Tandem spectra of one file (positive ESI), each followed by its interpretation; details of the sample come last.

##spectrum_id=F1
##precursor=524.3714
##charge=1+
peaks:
104.107:16% (C5H14NO+)
125.000:6% (C2H6O4P+)
155.010:3%
184.074:100%
185.076:5%
341.305:29% (C21H41O3+)
342.308:5%
354.298:3%
506.359:4% (C26H53NO6P+)
524.370:15% (C26H55NO7P+ precursor)
END
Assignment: LPC 18:0, C26H54NO7P, [M+H]+; lysophosphatidylcholine by its class-specific fragments. Branching and the place of the chain on the backbone are not determined. Eluted at 9.4 min.

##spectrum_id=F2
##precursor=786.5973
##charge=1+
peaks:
45.038:3%
124.999:6% (C2H6O4P+)
184.073:100% (C5H15NO4P+)
185.076:13%
256.113:3%
319.188:3%
320.196:4%
321.209:8%
322.216:4%
337.210:6%
339.216:6% (C19H31O5+)
339.274:3%
357.229:5%
393.227:8%
395.248:12%
396.242:3%
429.204:4%
431.223:4%
432.231:6%
480.237:3%
659.490:4%
786.598:9% (C44H85NO8P+ precursor)
END
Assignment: Lipid: PC 36:2 (C44H84NO8P, [M+H]+). Eluted at 10.8 min.

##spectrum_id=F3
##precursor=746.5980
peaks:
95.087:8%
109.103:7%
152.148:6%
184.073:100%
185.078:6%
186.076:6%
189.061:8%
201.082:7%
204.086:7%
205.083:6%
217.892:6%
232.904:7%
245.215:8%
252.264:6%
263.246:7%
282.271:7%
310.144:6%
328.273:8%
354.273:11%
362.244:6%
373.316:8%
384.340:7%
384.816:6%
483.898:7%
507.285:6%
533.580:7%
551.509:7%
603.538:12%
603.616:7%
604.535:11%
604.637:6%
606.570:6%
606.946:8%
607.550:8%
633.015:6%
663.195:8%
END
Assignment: Unassigned. Eluted at 12.7 min.

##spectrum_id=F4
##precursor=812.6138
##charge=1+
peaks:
95.087:4%
98.986:4%
124.999:4% (C2H6O4P+)
147.986:4%
173.135:4%
184.074:100%
184.786:4%
185.076:7%
260.091:4% (C14H14NO4+)
310.172:4%
313.264:4%
333.912:6%
349.848:4%
432.979:5%
458.106:4%
500.041:5%
500.179:5%
513.418:4%
534.173:4%
581.674:4%
593.261:5%
597.024:4%
619.226:4%
629.555:6%
639.219:4%
644.629:4%
667.584:4%
677.783:5%
692.400:4%
700.378:4%
712.321:5%
715.320:4%
716.305:4%
721.871:5%
750.514:4%
810.595:10%
END
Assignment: PC 38:3, C46H86NO8P, [M+H]+; phosphatidylcholine by its class-specific fragments. Only the total of carbons and double bonds is known. Eluted at 11.9 min.

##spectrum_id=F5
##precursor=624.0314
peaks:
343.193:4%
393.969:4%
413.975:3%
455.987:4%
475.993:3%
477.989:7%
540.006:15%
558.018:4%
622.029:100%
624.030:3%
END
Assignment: No annotation. Eluted at 11.1 min.

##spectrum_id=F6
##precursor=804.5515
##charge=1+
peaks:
104.109:6%
124.999:5% (C2H6O4P+)
146.980:17%
175.131:6%
175.152:5%
177.011:6%
183.951:6%
184.072:100% (C5H15NO4P+)
184.127:6%
185.073:6%
185.136:5%
186.079:6%
313.205:7%
313.260:8%
361.290:6%
442.222:6%
534.307:6%
577.339:6%
599.514:7%
603.528:8%
621.477:23%
622.475:12%
623.503:8%
624.318:6%
625.495:6% (C44H65O2+)
625.537:7%
665.574:11%
665.589:8%
665.606:8%
717.995:5%
727.159:6%
745.470:16%
745.539:6%
749.483:5%
763.565:7%
804.551:20% (C46H79NO8P+ precursor)
END
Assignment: Ion C46H79NO8P+, likely [M+H]+ of C46H78NO8P; structure open. Likely class: Glycerophospholipids. Eluted at 13.4 min.

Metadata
Source: Mus musculus
Instrument: maXis
Study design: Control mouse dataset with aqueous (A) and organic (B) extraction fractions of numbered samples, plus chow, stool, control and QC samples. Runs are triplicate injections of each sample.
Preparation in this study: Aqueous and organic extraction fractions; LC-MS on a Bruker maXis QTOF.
Extract: aqueous
Study: Mouse dataset
Accession: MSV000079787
